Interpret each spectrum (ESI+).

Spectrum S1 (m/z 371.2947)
81.0701 [8%] "C6H9+" | 83.0857 [6%] "C6H11+" | 95.0855 [9%] "C7H11+" | 97.1011 [4%] | 109.1012 [5%] "C8H13+" | 137.0961 [6%] "C9H13O+" | 149.0963 [7%] "C10H13O+" | 151.0751 [5%] "C9H11O2+" | 165.0911 [100%] "C10H13O2+" | 175.0750 [4%] "C11H11O2+" | 177.0908 [11%] "C11H13O2+" | 191.1071 [9%] "C12H15O2+" | 203.1073 [3%] | 205.1227 [8%] "C13H17O2+" | 371.2940 [19%] "C25H39O2+ precursor"
What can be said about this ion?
The ion is C25H39O2+. Observed at 11.0 min.

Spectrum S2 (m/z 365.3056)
71.0858 [9%] "C5H11+" | 79.0545 [29%] "C6H7+" | 81.0701 [53%] "C6H9+" | 83.0495 [12%] "C5H7O+" | 83.0857 [16%] "C6H11+" | 85.1012 [7%] "C6H13+" | 91.0542 [27%] "C7H7+" | 93.0700 [40%] "C7H9+" | 95.0856 [51%] "C7H11+" | 97.1012 [17%] "C7H13+" | 105.0698 [29%] "C8H9+" | 107.0854 [24%] "C8H11+" | 109.1013 [32%] "C8H13+" | 111.1169 [8%] "C8H15+" | 119.0856 [24%] "C9H11+" | 121.1012 [38%] | 123.1167 [10%] | 125.1320 [4%] | 133.1011 [49%] | 135.1167 [36%] | 143.0702 [6%] | 147.0113 [7%] | 147.1168 [36%] "C11H15+" | 149.1323 [9%] "C11H17+" | 151.1486 [5%] "C11H19+" | 161.1322 [24%] "C12H17+" | 175.1483 [15%] "C13H19+" | 189.0058 [5%] | 189.1632 [10%] "C14H21+" | 191.1793 [11%] "C14H23+" | 197.0629 [7%] | 205.1948 [11%] | 247.2428 [9%] "C18H31+" | 287.2733 [100%] | 305.2840 [18%] | 365.3031 [10%] "C23H41O3+ precursor"
Best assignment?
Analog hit: MG 18:1 | [M+H-H2O]+ | delta +26.0157 | +C2H2. That gives C23H41O3+. The link is tentative. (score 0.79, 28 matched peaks). Observed at 10.8 min.

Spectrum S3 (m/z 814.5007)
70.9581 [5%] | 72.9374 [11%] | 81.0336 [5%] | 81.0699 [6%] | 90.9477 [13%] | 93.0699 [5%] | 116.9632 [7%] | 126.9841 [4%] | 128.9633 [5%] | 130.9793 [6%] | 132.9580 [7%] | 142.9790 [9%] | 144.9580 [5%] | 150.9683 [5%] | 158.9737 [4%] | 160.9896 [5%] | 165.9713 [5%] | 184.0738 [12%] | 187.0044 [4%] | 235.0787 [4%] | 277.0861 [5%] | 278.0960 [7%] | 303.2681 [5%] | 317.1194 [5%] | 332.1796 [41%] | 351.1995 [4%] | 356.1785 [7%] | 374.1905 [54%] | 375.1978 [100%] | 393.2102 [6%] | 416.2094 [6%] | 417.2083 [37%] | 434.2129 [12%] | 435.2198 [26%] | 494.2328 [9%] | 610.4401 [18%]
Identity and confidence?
Unassigned. Observed at 10.7 min.

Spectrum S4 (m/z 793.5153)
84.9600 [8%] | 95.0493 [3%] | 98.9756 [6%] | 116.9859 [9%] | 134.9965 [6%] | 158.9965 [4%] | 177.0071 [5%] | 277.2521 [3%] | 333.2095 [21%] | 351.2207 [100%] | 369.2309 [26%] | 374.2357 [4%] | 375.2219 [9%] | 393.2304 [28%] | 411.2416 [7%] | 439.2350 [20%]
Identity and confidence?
Unassigned. Observed at 10.9 min.

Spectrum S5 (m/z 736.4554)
76.0218 [68%] "C2H6NS+" | 84.0445 [13%] "C4H6NO+" | 116.0164 [17%] "C4H6NOS+" | 130.0498 [15%] "C5H8NO3+" | 137.0958 [4%] "C9H13O+" | 142.0322 [6%] "C6H8NOS+" | 144.0114 [15%] "C5H6NO2S+" | 162.0219 [57%] "C5H8NO3S+" | 165.0911 [91%] "C10H13O2+" | 170.0270 [4%] "C7H8NO2S+" | 179.0485 [81%] | 187.0536 [3%] | 215.0485 [4%] | 233.0591 [24%] | 245.0593 [4%] | 291.0653 [3%] | 308.0910 [100%]
Identity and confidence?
The ion is C39H66N3O8S+. Observed at 11.0 min.

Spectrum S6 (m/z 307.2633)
79.0544 [8%] "C6H7+" | 81.0700 [83%] "C6H9+" | 83.0857 [11%] "C6H11+" | 93.0700 [18%] "C7H9+" | 95.0855 [100%] "C7H11+" | 97.0647 [5%] "C6H9O+" | 97.1011 [12%] "C7H13+" | 105.0698 [6%] "C8H9+" | 107.0856 [21%] "C8H11+" | 109.1012 [71%] "C8H13+" | 111.0804 [5%] "C7H11O+" | 111.1169 [5%] "C8H15+" | 119.0855 [5%] "C9H11+" | 121.1012 [19%] | 123.1168 [40%] | 133.1014 [5%] | 135.1167 [15%] | 137.1325 [19%] "C10H17+" | 149.1328 [11%] "C11H17+" | 151.1482 [14%] "C11H19+" | 159.1168 [6%] "C12H15+" | 163.1482 [9%] "C12H19+" | 165.1639 [6%] "C12H21+" | 173.1322 [5%] | 177.1270 [6%] "C12H17O+" | 177.1638 [6%] "C13H21+" | 195.1372 [5%] "C12H19O2+" | 201.1633 [5%] | 209.1539 [7%] "C13H21O2+ (loss of C7H14)" | 219.1741 [9%] "C15H23O+ (loss of C5H12O)" | 223.1689 [7%] "C14H23O2+ (loss of C6H12)" | 233.2263 [5%] "C17H29+ (loss of C3H6O2)" | 237.1851 [15%] "C15H25O2+ (loss of C5H10)" | 271.2417 [10%] "C20H31+ (loss of 2 H2O)" | 289.2529 [11%] "C20H33O+ (loss of H2O)" | 307.2624 [37%] "C20H35O2+ precursor"
Annotation?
Ion C20H35O2+, likely [M+H]+ of C20H34O2; structure open. Observed at 10.8 min.

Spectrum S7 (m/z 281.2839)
71.0494 [13%] | 71.0858 [14%] "C5H11+" | 79.0544 [6%] "C6H7+" | 81.0700 [79%] "C6H9+" | 83.0856 [41%] "C6H11+" | 85.0649 [7%] "C5H9O+" | 85.1012 [7%] "C6H13+" | 93.0698 [7%] "C7H9+" | 95.0855 [100%] "C7H11+" | 97.1012 [38%] "C7H13+" | 99.0803 [4%] "C6H11O+" | 105.0697 [5%] | 107.0854 [5%] "C8H11+" | 109.1012 [47%] "C8H13+" | 111.1167 [16%] "C8H15+" | 119.0854 [5%] | 121.1012 [5%] | 123.1167 [21%] | 125.1327 [5%] | 133.1013 [4%] | 135.1165 [4%] | 137.1322 [8%] "C10H17+" | 147.1166 [5%] | 161.1321 [4%] | 221.2265 [4%] | 245.2262 [12%] | 263.2368 [8%] | 281.2836 [32%] "C19H37O+ precursor"
Annotation?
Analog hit: FA 20:2 | [M+H]+ | delta -27.9949 | -CO. That gives C19H36O ([M+H]+). The link is tentative. Observed at 10.7 min.

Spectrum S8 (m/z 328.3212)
70.9341 [2%] | 71.0858 [26%] "C5H11+" | 81.0700 [13%] "C6H9+" | 83.0855 [10%] "C6H11+" | 85.1013 [19%] "C6H13+" | 95.0855 [24%] "C7H11+" | 97.1012 [8%] "C7H13+" | 105.0333 [4%] | 109.1009 [9%] "C8H13+" | 111.1169 [4%] "C8H15+" | 165.0359 [3%] | 169.1018 [3%] | 310.3109 [21%] "C20H40NO+ (loss of H2O)" | 311.2943 [63%] "C20H39O2+ (loss of NH3)" | 328.3211 [100%] "C20H42NO2+ precursor"
What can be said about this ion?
[M+H]+ of C20H41NO2: NAE 18:0, CCCCCCCCCCCCCCCCCC(=O)NCCO, or an isomer much like it. Class: Organonitrogen compounds. Observed at 10.8 min.
Candidates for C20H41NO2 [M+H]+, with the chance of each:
- NAE 18:0, CCCCCCCCCCCCCCCCCC(=O)NCCO, p=40%
- something else, p=60%

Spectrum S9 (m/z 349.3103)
79.0545 [34%] "C6H7+" | 81.0336 [18%] "C5H5O+" | 81.0701 [100%] "C6H9+" | 83.0493 [7%] "C5H7O+" | 83.0857 [27%] "C6H11+" | 87.0442 [39%] "C4H7O2+" | 91.0542 [19%] "C7H7+" | 93.0700 [42%] "C7H9+" | 95.0492 [8%] "C6H7O+" | 95.0856 [98%] "C7H11+" | 97.0649 [9%] "C6H9O+" | 97.1013 [16%] "C7H13+" | 105.0700 [17%] "C8H9+" | 107.0854 [26%] "C8H11+" | 109.1012 [41%] "C8H13+" | 113.0598 [20%] "C6H9O2+" | 119.0856 [14%] "C9H11+" | 121.1014 [29%] | 123.0805 [31%] "C8H11O+" | 123.1168 [12%] | 131.0852 [8%] "C10H11+" | 133.1013 [15%] | 135.1170 [21%] | 137.0955 [7%] "C9H13O+" | 137.1323 [9%] "C10H17+" | 145.1007 [7%] "C11H13+" | 147.1170 [12%] "C11H15+" | 149.1322 [10%] "C11H17+" | 161.1326 [7%] "C12H17+" | 163.1481 [5%] "C12H19+" | 175.1481 [6%] "C13H19+" | 179.1432 [16%] "C12H19O+" | 293.2115 [8%] | 313.2880 [7%] "C23H37+ (loss of 2 H2O)" | 331.3010 [12%] | 349.3104 [58%] "C23H41O2+ precursor"
Annotation?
The ion is C23H41O2+. Observed at 10.8 min.

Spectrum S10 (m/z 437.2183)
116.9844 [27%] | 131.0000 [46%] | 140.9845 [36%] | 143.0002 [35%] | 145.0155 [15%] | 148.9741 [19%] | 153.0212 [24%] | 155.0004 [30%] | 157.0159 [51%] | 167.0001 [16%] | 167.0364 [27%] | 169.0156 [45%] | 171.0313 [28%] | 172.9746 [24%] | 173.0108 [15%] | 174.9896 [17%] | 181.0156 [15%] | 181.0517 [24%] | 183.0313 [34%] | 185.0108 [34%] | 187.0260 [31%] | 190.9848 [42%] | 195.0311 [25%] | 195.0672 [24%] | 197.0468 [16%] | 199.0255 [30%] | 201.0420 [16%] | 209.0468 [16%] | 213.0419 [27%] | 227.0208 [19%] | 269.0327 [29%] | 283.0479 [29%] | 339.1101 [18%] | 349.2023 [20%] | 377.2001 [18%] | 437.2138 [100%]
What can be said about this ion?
Unknown. Observed at 10.8 min.

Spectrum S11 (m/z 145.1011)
79.0544 [1%] "C6H7+ (loss of C5H6)" | 85.0286 [1%] | 91.0542 [5%] "C7H7+ (loss of C4H6)" | 103.0542 [1%] "C8H7+ (loss of C3H6)" | 105.0699 [16%] "C8H9+ (loss of C3H4)" | 115.0541 [1%] "C9H7+ (loss of C2H6)" | 116.0620 [1%] | 117.0698 [17%] "C9H9+ (loss of C2H4)" | 121.9661 [10%] | 128.0620 [1%] | 129.0697 [2%] "C10H9+ (loss of CH4)" | 130.0777 [10%] "C10H10+•" | 143.0856 [4%] | 145.1011 [100%] "C11H13+ precursor"
Best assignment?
The ion is C11H13+. May be an in-source fragment. Observed at 10.7 min.

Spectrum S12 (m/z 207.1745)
71.0858 [5%] "C5H11+" | 79.0545 [20%] "C6H7+" | 81.0336 [100%] "C5H5O+" | 81.0700 [51%] "C6H9+" | 83.0493 [6%] "C5H7O+" | 83.0856 [7%] "C6H11+" | 91.0542 [34%] "C7H7+" | 93.0699 [23%] "C7H9+" | 95.0491 [16%] "C6H7O+" | 95.0855 [49%] "C7H11+" | 97.1011 [5%] "C7H13+" | 105.0699 [22%] "C8H9+" | 107.0855 [19%] "C8H11+" | 109.0649 [13%] "C7H9O+ (loss of C7H14)" | 109.1013 [22%] "C8H13+ (loss of C6H10O)" | 115.9641 [65%] | 116.9719 [11%] | 119.0855 [34%] "C9H11+ (loss of C5H12O)" | 121.1010 [12%] | 123.0804 [20%] "C8H11O+ (loss of C6H12)" | 123.1167 [10%] | 133.1010 [35%] | 133.9746 [24%] | 135.1170 [5%] | 137.0959 [11%] "C9H13O+ (loss of C5H10)" | 142.9807 [8%] | 147.1168 [16%] "C11H15+ (loss of C3H8O)" | 149.1321 [5%] "C11H17+ (loss of C3H6O)" | 151.1117 [4%] "C10H15O+ (loss of C4H8)" | 156.9905 [4%] | 161.1325 [5%] "C12H17+ (loss of C2H6O)" | 163.1481 [5%] "C12H19+ (loss of C2H4O)" | 165.9956 [7%] | 184.0010 [8%] | 189.1636 [31%] "C14H21+ (loss of H2O)" | 207.1743 [89%] "C14H23O+ precursor"
Which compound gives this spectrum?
The ion is C14H23O+. Observed at 10.7 min.

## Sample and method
The study covers: Homo sapiens, Solanum lycopersicum
Instrument: Q Exactive
Method: C18 chromatography, positive mode, Q Exactive
Material: human fecal extract
Extract: 70/30 methanol/water, SPE
Group: mixture percent fecal 1_fecal 2_tomato_serum: 100_0_0_0
Title: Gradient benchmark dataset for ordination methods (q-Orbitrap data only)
